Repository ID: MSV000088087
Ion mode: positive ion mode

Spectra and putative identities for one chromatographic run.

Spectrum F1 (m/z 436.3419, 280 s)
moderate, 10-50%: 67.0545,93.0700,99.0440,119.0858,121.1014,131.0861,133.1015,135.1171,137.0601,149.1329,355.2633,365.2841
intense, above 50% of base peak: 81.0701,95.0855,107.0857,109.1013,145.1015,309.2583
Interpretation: The ion is C26H46NO4+. Confidence 0.96.
Fragment ions: 365.2841 = C26H37O+ | 355.2633 = C24H35O2+ | 309.2583 = C23H33+ | 149.1329 = C11H17+ | 145.1015 = C11H13+ | 137.0601 = C8H9O2+ | 135.1171 = C10H15+ | 133.1015 = C10H13+ | 131.0861 = C10H11+ | 121.1014 = C9H13+ | 119.0858 = C9H11+ | 109.1013 = C8H13+ | 107.0857 = C8H11+ | 99.0440 = C5H7O2+ | 95.0855 = C7H11+ | 93.0700 = C7H9+ | 81.0701 = C6H9+ | 67.0545 = C5H7+

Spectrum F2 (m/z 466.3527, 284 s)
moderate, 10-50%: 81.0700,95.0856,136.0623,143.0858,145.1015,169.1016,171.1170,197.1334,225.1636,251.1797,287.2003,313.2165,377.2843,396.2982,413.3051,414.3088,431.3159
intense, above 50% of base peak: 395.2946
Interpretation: Ion C27H48NO5+, likely [M+NH4]+ of C27H44O5; structure open. Confidence 0.96.
Structure candidates for C27H44O5 [M+NH4]+, most likely first: 3alpha,12alpha-Dihydroxy-7-oxo-5beta-cholestan-26-oic acid, CC(CCCC(C)C1CCC2C3C(=O)CC4CC(O)CCC4(C)C3CC(O)C12C)C(=O)O (15%) | CC1(C)CCC(C(C)(O)C2CCC3(O)C4=CCC5CC(O)C(O)CC5(C)C4CCC23C)O1 (4%) | something else (81%)
Fragment ions: 431.3159 = C27H43O4+ | 413.3051 = C27H41O3+ | 395.2946 = C27H39O2+ | 377.2843 = C27H37O+ | 251.1797 = C19H23+ | 225.1636 = C17H21+ | 197.1334 = C15H17+ | 171.1170 = C13H15+ | 169.1016 = C13H13+ | 145.1015 = C11H13+ | 143.0858 = C11H11+ | 95.0856 = C7H11+ | 81.0700 = C6H9+

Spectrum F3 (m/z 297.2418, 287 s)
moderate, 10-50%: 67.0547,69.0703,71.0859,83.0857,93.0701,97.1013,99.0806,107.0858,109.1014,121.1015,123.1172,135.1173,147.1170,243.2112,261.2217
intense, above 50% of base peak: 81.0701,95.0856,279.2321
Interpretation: The ion is C18H33O3+. Confidence 1.00.
Fragment ions: 279.2321 = C18H31O2+ | 261.2217 = C18H29O+ | 243.2112 = C18H27+ | 147.1170 = C11H15+ | 135.1173 = C10H15+ | 123.1172 = C9H15+ | 121.1015 = C9H13+ | 109.1014 = C8H13+ | 107.0858 = C8H11+ | 99.0806 = C6H11O+ | 97.1013 = C7H13+ | 95.0856 = C7H11+ | 93.0701 = C7H9+ | 83.0857 = C6H11+ | 81.0701 = C6H9+ | 71.0859 = C5H11+ | 69.0703 = C5H9+ | 67.0547 = C5H7+

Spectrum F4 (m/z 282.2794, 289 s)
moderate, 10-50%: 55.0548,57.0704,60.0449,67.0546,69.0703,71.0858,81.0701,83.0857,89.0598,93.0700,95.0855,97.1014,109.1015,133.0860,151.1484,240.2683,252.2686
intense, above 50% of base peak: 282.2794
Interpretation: The ion is C18H36NO+. Confidence 1.00.
Fragment ions: 282.2794 = precursor | 252.2686 = C17H34N+ | 240.2683 = C16H34N+ | 151.1484 = C11H19+ | 109.1015 = C8H13+ | 97.1014 = C7H13+ | 95.0855 = C7H11+ | 93.0700 = C7H9+ | 83.0857 = C6H11+ | 81.0701 = C6H9+ | 71.0858 = C5H11+ | 69.0703 = C5H9+ | 67.0546 = C5H7+ | 60.0449 = C2H6NO+ | 57.0704 = C4H9+ | 55.0548 = C4H7+

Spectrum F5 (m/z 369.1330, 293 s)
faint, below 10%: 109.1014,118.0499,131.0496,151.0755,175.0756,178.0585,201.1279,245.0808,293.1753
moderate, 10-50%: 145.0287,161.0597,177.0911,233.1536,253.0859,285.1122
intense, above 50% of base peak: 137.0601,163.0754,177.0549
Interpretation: [M+H]+ of C21H20O6: curcumin, COc1cc(C=CC(=O)CC(=O)C=Cc2ccc(O)c(OC)c2)ccc1O, or an isomer much like it. Confidence 0.96.
Structure candidates for C21H20O6 [M+H]+, most likely first: curcumin, COc1cc(C=CC(=O)CC(=O)C=Cc2ccc(O)c(OC)c2)ccc1O (48%) | COc1ccc(C=CC(=O)CC(=O)C=Cc2cccc(O)c2OC)cc1O (26%) | 1,7-bis(2-hydroxy-3-methoxyphenyl)hepta-1,6-diene-3,5-dione, COc1cccc(C=CC(=O)CC(=O)C=Cc2cccc(OC)c2O)c1O (5%) | COc1ccc(C=CC(=O)CC(=O)C=Cc2ccc(O)c(OC)c2)cc1O (5%) | COc1cc(C=CC=C(O)C(=O)C=Cc2ccc(O)c(OC)c2)ccc1O (4%) | something else (12%)
Fragment ions: 285.1122 = C17H17O4+ | 253.0859 = C16H13O3+ | 245.0808 = C14H13O4+ | 201.1279 = C14H17O+ | 177.0911 = C11H13O2+ | 177.0549 = C10H9O3+ | 175.0756 = C11H11O2+ | 163.0754 = C10H11O2+ | 161.0597 = C10H9O2+ | 151.0755 = C9H11O2+ | 145.0287 = C9H5O2+ | 137.0601 = C8H9O2+ | 131.0496 = C9H7O+ | 109.1014 = C8H13+

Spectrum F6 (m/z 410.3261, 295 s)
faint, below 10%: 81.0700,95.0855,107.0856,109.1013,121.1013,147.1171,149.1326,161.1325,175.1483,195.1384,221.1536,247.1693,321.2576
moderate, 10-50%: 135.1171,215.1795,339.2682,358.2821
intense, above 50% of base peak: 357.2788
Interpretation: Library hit: Deoxycholic acid; C24H40O4; [M+NH4]+; CC(CCC(=O)O)C1CCC2C3CCC4CC(O)CCC4(C)C3CC(O)C12C. Could also be ChenoDeoxyCholic acid (CC(CCC(=O)O)C1CCC2C3C(O)CC4CC(O)CCC4(C)C3CCC12C).
Fragment ions: 357.2788 = C24H37O2+ | 339.2682 = C24H35O+ | 321.2576 = C24H33+ | 221.1536 = C14H21O2+ | 215.1795 = C16H23+ | 195.1384 = C12H19O2+ | 175.1483 = C13H19+ | 161.1325 = C12H17+ | 149.1326 = C11H17+ | 147.1171 = C11H15+ | 135.1171 = C10H15+ | 121.1013 = C9H13+ | 109.1013 = C8H13+ | 107.0856 = C8H11+ | 95.0855 = C7H11+ | 81.0700 = C6H9+

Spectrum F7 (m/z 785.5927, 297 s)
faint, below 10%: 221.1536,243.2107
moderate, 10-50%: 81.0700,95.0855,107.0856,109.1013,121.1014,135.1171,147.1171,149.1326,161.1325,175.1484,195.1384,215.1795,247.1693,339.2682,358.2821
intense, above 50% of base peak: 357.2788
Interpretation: The ion is C48H81O8+. Confidence 1.00.
Structure candidates for C24H40O4 [2M+H]+, most likely first: Deoxycholic acid, CC(CCC(=O)O)C1CCC2C3CCC4CC(O)CCC4(C)C3CC(O)C12C (30%) | ChenoDeoxyCholic acid, CC(CCC(=O)O)C1CCC2C3C(O)CC4CC(O)CCC4(C)C3CCC12C (13%) | CC(CCC(=O)O)C1CCC2C3CCC4CC(O)CCC4(C)C3C(O)CC12C (5%) | Isodeoxycholic acid, CC(CCC(=O)O)C1CCC2C3C(O)CC4CCCCC4(C)C3CC(O)C12C (5%) | 1beta,3alpha-Dihydroxy-5beta-cholan-24-oic Acid, CC(CCC(=O)O)C1CCC2C3CCC4CC(O)CC(O)C4(C)C3CCC12C (4%) | something else (43%)
Fragment ions: 357.2788 = C24H37O2+ | 339.2682 = C24H35O+ | 247.1693 = C16H23O2+ | 243.2107 = C18H27+ | 221.1536 = C14H21O2+ | 215.1795 = C16H23+ | 195.1384 = C12H19O2+ | 175.1484 = C13H19+ | 161.1325 = C12H17+ | 149.1326 = C11H17+ | 147.1171 = C11H15+ | 135.1171 = C10H15+ | 121.1014 = C9H13+ | 109.1013 = C8H13+ | 107.0856 = C8H11+ | 95.0855 = C7H11+ | 81.0700 = C6H9+

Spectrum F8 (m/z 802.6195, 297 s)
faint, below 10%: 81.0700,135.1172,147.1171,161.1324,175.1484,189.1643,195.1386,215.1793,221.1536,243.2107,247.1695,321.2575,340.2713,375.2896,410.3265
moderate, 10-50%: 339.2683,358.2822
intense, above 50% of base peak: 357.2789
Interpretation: The ion is C48H84NO8+. This ion alone may not settle the call. Confidence 0.98.
Fragment ions: 410.3265 = C24H44NO4+ | 375.2896 = C24H39O3+ | 357.2789 = C24H37O2+ | 339.2683 = C24H35O+ | 321.2575 = C24H33+ | 243.2107 = C18H27+ | 221.1536 = C14H21O2+ | 215.1793 = C16H23+ | 195.1386 = C12H19O2+ | 175.1484 = C13H19+ | 135.1172 = C10H15+
